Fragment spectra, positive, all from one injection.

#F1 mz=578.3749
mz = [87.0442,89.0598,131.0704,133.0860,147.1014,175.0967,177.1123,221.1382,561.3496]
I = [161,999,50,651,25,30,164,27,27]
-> Ion C25H56NO13+, likely [M+NH4]+ of C25H52O13; structure open. Class: Organooxygen compounds. It comes off at 290 s.
Possible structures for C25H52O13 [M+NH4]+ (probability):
COCCOCCOCCOCCOCCOCCOCCOCCOCCOCCOCCOCCO: 0.30
CC(O)COCCOCCOCCOCCOCCOCCOCCOCCOCCOCCOCCO: 0.13
OCCCOCCOCCOCCOCCOCCOCCOCCOCCOCCOCCOCCO (in silico): 0.04
not listed: 0.53
Peak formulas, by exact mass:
177.1123: C8H17O4+
133.0860: C6H13O3+
131.0704: C6H11O3+
89.0598: C4H9O2+
87.0442: C4H7O2+

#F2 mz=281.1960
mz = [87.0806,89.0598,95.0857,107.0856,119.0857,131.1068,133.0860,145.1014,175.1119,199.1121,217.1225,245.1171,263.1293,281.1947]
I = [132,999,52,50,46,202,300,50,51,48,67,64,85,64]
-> Ion C13H29O6+, likely [M+H]+ of C13H28O6; structure open. It comes off at 297 s.
Possible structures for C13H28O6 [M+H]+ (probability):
2-[2-[2-[2-(2-propoxyethoxy)ethoxy]ethoxy]ethoxy]ethanol, CCCOCCOCCOCCOCCOCCO: 0.20
not listed: 0.80
Peak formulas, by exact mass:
281.1947: C13H29O6+ precursor
145.1014: C11H13+
133.0860: C6H13O3+
131.1068: C7H15O2+
119.0857: C9H11+
107.0856: C8H11+
95.0857: C7H11+
89.0598: C4H9O2+
87.0806: C5H11O+

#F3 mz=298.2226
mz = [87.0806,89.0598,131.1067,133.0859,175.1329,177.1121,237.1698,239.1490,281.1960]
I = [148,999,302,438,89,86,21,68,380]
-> Ion C13H32NO6+, likely [M+NH4]+ of C13H28O6; structure open. It comes off at 299 s.
Possible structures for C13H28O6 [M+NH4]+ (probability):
2-[2-[2-[2-(2-propoxyethoxy)ethoxy]ethoxy]ethoxy]ethanol, CCCOCCOCCOCCOCCOCCO: 0.46
not listed: 0.54
Peak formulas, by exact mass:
281.1960: C13H29O6+ (loss of NH3)
239.1490: C10H23O6+ (loss of C3H9N)
133.0859: C6H13O3+
131.1067: C7H15O2+
89.0598: C4H9O2+
87.0806: C5H11O+

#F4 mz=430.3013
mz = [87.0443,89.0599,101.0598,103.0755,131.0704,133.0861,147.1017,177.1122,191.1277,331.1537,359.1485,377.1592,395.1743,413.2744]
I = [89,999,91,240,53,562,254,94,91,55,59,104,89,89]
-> Ion C19H44NO9+, likely [M+NH4]+ of C19H40O9; structure open. It comes off at 302 s.
Peak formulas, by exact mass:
413.2744: C19H41O9+ (loss of NH3)
191.1277: C9H19O4+
177.1122: C8H17O4+
147.1017: C7H15O3+
133.0861: C6H13O3+
131.0704: C6H11O3+
103.0755: C5H11O2+
101.0598: C5H9O2+
89.0599: C4H9O2+
87.0443: C4H7O2+

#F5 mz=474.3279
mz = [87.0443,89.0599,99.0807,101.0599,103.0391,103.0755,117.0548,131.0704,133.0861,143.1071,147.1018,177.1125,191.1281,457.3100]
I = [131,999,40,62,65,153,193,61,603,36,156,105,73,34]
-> Ion C21H48NO10+, likely [M+NH4]+ of C21H44O10; structure open. Class: Organooxygen compounds. It comes off at 309 s.
Peak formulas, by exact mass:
191.1281: C9H19O4+
177.1125: C8H17O4+
147.1018: C7H15O3+
133.0861: C6H13O3+
131.0704: C6H11O3+
117.0548: C5H9O3+
103.0755: C5H11O2+
103.0391: C4H7O3+
101.0599: C5H9O2+
89.0599: C4H9O2+
87.0443: C4H7O2+

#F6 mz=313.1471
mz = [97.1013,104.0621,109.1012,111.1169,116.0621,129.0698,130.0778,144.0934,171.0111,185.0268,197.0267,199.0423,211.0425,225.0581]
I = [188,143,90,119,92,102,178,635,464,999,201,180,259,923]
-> Best ion formula, uncertain: C16H25O4S+. It comes off at 316 s.
Peak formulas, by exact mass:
225.0581: C11H13O3S+ (loss of C5H12O)
211.0425: C10H11O3S+
199.0423: C9H11O3S+
197.0267: C9H9O3S+
185.0268: C8H9O3S+
171.0111: C7H7O3S+
144.0934: C11H12+•
130.0778: C10H10+•
129.0698: C10H9+
111.1169: C8H15+
109.1012: C8H13+
104.0621: C8H8+•
97.1013: C7H13+

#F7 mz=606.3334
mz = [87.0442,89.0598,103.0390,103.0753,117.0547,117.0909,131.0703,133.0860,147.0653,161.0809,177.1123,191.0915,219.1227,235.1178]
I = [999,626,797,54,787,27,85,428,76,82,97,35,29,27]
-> Ion C25H52NO15+, likely [M+NH4]+ of C25H48O15; structure open. It comes off at 318 s.
Peak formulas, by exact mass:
177.1123: C8H17O4+
161.0809: C7H13O4+
147.0653: C6H11O4+
133.0860: C6H13O3+
131.0703: C6H11O3+
117.0547: C5H9O3+
103.0753: C5H11O2+
103.0390: C4H7O3+
89.0598: C4H9O2+
87.0442: C4H7O2+

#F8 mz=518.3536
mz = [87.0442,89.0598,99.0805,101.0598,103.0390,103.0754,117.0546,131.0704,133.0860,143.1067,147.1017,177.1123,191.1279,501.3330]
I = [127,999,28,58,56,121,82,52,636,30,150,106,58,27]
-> Ion C23H52NO11+, likely [M+NH4]+ of C23H48O11; structure open. Class: Organooxygen compounds. It comes off at 320 s.
Peak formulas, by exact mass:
191.1279: C9H19O4+
177.1123: C8H17O4+
147.1017: C7H15O3+
133.0860: C6H13O3+
131.0704: C6H11O3+
117.0546: C5H9O3+
103.0754: C5H11O2+
103.0390: C4H7O3+
101.0598: C5H9O2+
89.0598: C4H9O2+
87.0442: C4H7O2+

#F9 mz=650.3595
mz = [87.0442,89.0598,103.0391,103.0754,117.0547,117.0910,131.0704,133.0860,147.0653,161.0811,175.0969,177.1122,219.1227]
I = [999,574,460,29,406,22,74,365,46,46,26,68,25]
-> Ion C27H56NO16+, likely [M+NH4]+ of C27H52O16; structure open. It comes off at 327 s.
Possible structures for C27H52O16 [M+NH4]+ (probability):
COC(=O)COCCOCCOCCOCCOCCOCCOCCOCCOCCOCCOCCOCC(=O)O: 0.30
not listed: 0.70
Peak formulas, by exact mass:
177.1122: C8H17O4+
161.0811: C7H13O4+
147.0653: C6H11O4+
133.0860: C6H13O3+
131.0704: C6H11O3+
117.0547: C5H9O3+
103.0391: C4H7O3+
89.0598: C4H9O2+
87.0442: C4H7O2+

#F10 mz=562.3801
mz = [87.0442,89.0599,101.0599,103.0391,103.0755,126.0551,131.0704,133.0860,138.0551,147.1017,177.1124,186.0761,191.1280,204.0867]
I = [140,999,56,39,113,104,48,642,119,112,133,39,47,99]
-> Ion C25H56NO12+, likely [M+NH4]+ of C25H52O12; structure open. It comes off at 330 s.
Possible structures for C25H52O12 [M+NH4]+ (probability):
CC(C)OCCOCCOCCOCCOCCOCCOCCOCCOCCOCCOCCO: 0.06
CCOCCOCCOCCOCCOCCOCCOCCOCCOCCOCCOCCOC: 0.05
CC(COCCOCCOCCOCCOCCO)OCC(C)OCC(C)OCCOCCOCCO (in silico): 0.04
not listed: 0.85
Peak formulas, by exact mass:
204.0867: C8H14NO5+
191.1280: C9H19O4+
177.1124: C8H17O4+
147.1017: C7H15O3+
133.0860: C6H13O3+
131.0704: C6H11O3+
103.0755: C5H11O2+
101.0599: C5H9O2+
89.0599: C4H9O2+
87.0442: C4H7O2+

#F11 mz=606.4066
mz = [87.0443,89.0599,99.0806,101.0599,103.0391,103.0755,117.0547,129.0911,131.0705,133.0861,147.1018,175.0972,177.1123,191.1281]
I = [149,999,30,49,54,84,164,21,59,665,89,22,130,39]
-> Ion C27H60NO13+, likely [M+NH4]+ of C27H56O13; structure open. It comes off at 336 s.
Peak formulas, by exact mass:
177.1123: C8H17O4+
147.1018: C7H15O3+
133.0861: C6H13O3+
131.0705: C6H11O3+
117.0547: C5H9O3+
103.0755: C5H11O2+
103.0391: C4H7O3+
101.0599: C5H9O2+
89.0599: C4H9O2+
87.0443: C4H7O2+

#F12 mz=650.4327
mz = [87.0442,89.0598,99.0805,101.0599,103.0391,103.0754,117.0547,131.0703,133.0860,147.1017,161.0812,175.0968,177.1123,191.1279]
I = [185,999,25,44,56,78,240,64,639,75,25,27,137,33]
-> Ion C29H64NO14+, likely [M+NH4]+ of C29H60O14; structure open. It comes off at 342 s.
Peak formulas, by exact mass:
177.1123: C8H17O4+
147.1017: C7H15O3+
133.0860: C6H13O3+
131.0703: C6H11O3+
117.0547: C5H9O3+
103.0754: C5H11O2+
103.0391: C4H7O3+
101.0599: C5H9O2+
89.0598: C4H9O2+
87.0442: C4H7O2+

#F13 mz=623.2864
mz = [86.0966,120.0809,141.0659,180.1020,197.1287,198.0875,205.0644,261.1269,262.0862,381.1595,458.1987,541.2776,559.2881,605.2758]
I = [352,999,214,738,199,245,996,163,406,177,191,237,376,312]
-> Ion C28H43N6O8S+, likely [M+H]+ of C28H42N6O8S; structure open. Class: Carboxylic acids and derivatives. It comes off at 345 s.
Peak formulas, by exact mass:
605.2758: C28H41N6O7S+ (loss of H2O)
559.2881: C27H39N6O7+ (loss of CH4OS)
541.2776: C27H37N6O6+ (loss of CH6O2S)
198.0875: C8H12N3O3+
197.1287: C10H17N2O2+
180.1020: C10H14NO2+
141.0659: C6H9N2O2+
120.0809: C8H10N+
86.0966: C5H12N+

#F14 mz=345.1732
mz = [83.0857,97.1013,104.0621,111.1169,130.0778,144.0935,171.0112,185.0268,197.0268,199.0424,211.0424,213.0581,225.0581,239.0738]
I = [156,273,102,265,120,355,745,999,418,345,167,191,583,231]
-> Ion C17H29O5S+, likely [M+H]+ of C17H28O5S; structure open. It comes off at 347 s.
Peak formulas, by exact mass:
213.0581: C10H13O3S+
199.0424: C9H11O3S+
185.0268: C8H9O3S+
171.0112: C7H7O3S+
144.0935: C11H12+•
130.0778: C10H10+•
111.1169: C8H15+
104.0621: C8H8+•
97.1013: C7H13+
83.0857: C6H11+

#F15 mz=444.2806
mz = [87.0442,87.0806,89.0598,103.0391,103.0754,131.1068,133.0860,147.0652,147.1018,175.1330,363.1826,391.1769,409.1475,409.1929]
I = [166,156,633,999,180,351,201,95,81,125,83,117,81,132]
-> Ion C19H42NO10+, likely [M+NH4]+ of C19H38O10; structure open. It comes off at 350 s.
Peak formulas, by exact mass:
175.1330: C9H19O3+
147.1018: C7H15O3+
147.0652: C6H11O4+
133.0860: C6H13O3+
131.1068: C7H15O2+
103.0754: C5H11O2+
103.0391: C4H7O3+
89.0598: C4H9O2+
87.0806: C5H11O+
87.0442: C4H7O2+

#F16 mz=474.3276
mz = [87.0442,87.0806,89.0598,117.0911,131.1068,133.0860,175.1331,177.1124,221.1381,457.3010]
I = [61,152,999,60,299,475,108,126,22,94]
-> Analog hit: undecaethylene glycol | OCCOCCOCCOCCOCCOCCOCCOCCOCCOCCOCCO | [M+NH4]+ | delta -46.0055 | -CH2O2. 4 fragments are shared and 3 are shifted. That gives C21H44O10 ([M+NH4]+). The scaffold is a hypothesis. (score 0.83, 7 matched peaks). It comes off at 351 s.
Peak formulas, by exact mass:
457.3010: C21H45O10+ (loss of NH3)
221.1381: C10H21O5+
177.1124: C8H17O4+
175.1331: C9H19O3+
133.0860: C6H13O3+
131.1068: C7H15O2+
89.0598: C4H9O2+
87.0806: C5H11O+
87.0442: C4H7O2+

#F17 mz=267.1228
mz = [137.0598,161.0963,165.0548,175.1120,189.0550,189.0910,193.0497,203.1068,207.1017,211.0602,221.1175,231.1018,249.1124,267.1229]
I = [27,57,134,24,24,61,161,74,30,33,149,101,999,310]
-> Ion C14H19O5+, likely [M+H]+ of C14H18O5; structure open. It comes off at 358 s.
Peak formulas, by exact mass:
267.1229: C14H19O5+ precursor
249.1124: C14H17O4+ (loss of H2O)
231.1018: C14H15O3+ (loss of 2 H2O)
221.1175: C13H17O3+ (loss of CH2O2)
203.1068: C13H15O2+ (loss of CH2O2 + H2O)
193.0497: C10H9O4+ (loss of C4H10O)
189.0910: C12H13O2+ (loss of C2H6O3)
165.0548: C9H9O3+
161.0963: C11H13O+

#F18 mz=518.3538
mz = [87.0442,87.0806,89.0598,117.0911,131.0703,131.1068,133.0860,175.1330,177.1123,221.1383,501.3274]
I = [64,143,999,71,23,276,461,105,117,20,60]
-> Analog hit: dodecaethylene glycol | OCCOCCOCCOCCOCCOCCOCCOCCOCCOCCOCCOCCO | [M+NH4]+ | delta -46.0055 | -CH2O2. 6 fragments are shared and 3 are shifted. Formula C23H48O11, [M+NH4]+. The scaffold is a hypothesis. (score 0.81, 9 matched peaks). It comes off at 359 s.
Peak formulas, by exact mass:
501.3274: C23H49O11+ (loss of NH3)
221.1383: C10H21O5+
177.1123: C8H17O4+
175.1330: C9H19O3+
133.0860: C6H13O3+
131.1068: C7H15O2+
131.0703: C6H11O3+
117.0911: C6H13O2+
89.0598: C4H9O2+
87.0806: C5H11O+
87.0442: C4H7O2+

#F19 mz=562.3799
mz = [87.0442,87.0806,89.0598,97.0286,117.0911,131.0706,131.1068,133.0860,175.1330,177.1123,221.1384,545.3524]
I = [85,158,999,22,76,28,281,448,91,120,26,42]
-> Ion C25H56NO12+, likely [M+NH4]+ of C25H52O12; structure open. It comes off at 367 s.
Possible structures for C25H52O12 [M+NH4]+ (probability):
CCCOCCOCCOCCOCCOCCOCCOCCOCCOCCOCCOCCO: 0.43
CC(C)OCCOCCOCCOCCOCCOCCOCCOCCOCCOCCOCCO: 0.24
not listed: 0.33
Peak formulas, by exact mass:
545.3524: C25H53O12+ (loss of NH3)
177.1123: C8H17O4+
175.1330: C9H19O3+
133.0860: C6H13O3+
131.1068: C7H15O2+
117.0911: C6H13O2+
89.0598: C4H9O2+
87.0806: C5H11O+
87.0442: C4H7O2+

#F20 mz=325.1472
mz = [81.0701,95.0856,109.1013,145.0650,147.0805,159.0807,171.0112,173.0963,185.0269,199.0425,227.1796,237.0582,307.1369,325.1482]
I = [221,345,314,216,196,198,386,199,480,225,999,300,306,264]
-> Best ion formula, uncertain: C17H25O4S+. Possibly formed in the source. It comes off at 373 s.
Peak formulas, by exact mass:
325.1482: C17H25O4S+ precursor
307.1369: C17H23O3S+ (loss of H2O)
237.0582: C12H13O3S+ (loss of C5H12O)
227.1796: C17H23+ (loss of H2O4S)
199.0425: C9H11O3S+
185.0269: C8H9O3S+
173.0963: C12H13O+
171.0112: C7H7O3S+
159.0807: C11H11O+
147.0805: C10H11O+
145.0650: C10H9O+
109.1013: C8H13+
95.0856: C7H11+
81.0701: C6H9+

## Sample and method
Source given for the study: environmental samples
MS platform: Q Exactive
Study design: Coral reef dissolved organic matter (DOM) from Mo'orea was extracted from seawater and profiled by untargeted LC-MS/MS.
Setting: coral reef, Mo'orea
Method: Q Exactive LC-MS/MS, PPL extract
Material: seawater DOM (PPL extract)
Study: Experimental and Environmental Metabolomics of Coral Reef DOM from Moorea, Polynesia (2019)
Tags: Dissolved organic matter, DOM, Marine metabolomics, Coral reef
